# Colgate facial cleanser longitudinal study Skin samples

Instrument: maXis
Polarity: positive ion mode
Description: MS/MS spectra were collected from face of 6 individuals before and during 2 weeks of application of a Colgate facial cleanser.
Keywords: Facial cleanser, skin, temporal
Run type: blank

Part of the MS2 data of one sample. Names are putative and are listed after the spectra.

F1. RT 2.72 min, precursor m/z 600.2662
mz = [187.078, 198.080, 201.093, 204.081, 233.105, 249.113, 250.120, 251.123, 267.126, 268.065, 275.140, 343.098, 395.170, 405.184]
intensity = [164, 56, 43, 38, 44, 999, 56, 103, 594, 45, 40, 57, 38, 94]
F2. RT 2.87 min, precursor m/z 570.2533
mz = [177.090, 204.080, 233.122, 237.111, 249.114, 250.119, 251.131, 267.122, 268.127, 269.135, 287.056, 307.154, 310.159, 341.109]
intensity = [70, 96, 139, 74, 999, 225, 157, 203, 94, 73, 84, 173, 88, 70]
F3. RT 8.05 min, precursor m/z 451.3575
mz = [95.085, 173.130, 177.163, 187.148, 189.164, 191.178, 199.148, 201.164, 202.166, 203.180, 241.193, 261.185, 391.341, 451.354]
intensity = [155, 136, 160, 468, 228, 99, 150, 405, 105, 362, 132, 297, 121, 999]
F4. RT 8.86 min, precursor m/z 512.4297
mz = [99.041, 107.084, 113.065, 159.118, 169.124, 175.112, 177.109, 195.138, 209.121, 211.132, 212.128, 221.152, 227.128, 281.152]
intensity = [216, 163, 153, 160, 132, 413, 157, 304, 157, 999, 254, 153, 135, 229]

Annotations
F1 (600.2662): The ion is C28H42NO13+. Likely class: Lignan glycosides.
Peak assignments: 249.113 = C14H17O4+; 268.065 = C8H14NO9+
F2 (570.2533): The ion is C27H40NO12+. Confidence 0.98.
Peak assignments: 177.090 = C11H13O2+; 204.080 = C15H10N+; 237.111 = C13H17O4+; 267.122 = C14H19O5+; 287.056 = C15H11O6+; 307.154 = C17H23O5+; 310.159 = C23H20N+; 341.109 = C12H21O11+
F3 (451.3575): The ion is C31H47O2+. Likely class: Prenol lipids. Confidence 0.94.
Peak assignments: 95.085 = C7H11+; 177.163 = C13H21+; 187.148 = C14H19+; 189.164 = C14H21+; 191.178 = C14H23+; 199.148 = C15H19+; 201.164 = C15H21+; 203.180 = C15H23+; 241.193 = C18H25+; 261.185 = C17H25O2+; 451.354 = C31H47O2+ (precursor)
Chance of each structure for C31H48O3 [M+H-H2O]+: COC(=O)C12CCC(C)(C)CC1C1=CCC3C4(C)CC=CC(C)(C)C4CCC3(C)C1(C)CC2O (0.15); something else (0.85)
F4 (512.4297): The ion is C30H58NO5+. Another ion of the same compound would help confirm this.
Peak assignments: 107.084 = C8H11+; 159.118 = C12H15+; 175.112 = C12H15O+; 195.138 = C12H19O2+; 211.132 = C12H19O3+; 212.128 = C11H18NO3+; 221.152 = C14H21O2+; 227.128 = C12H19O4+
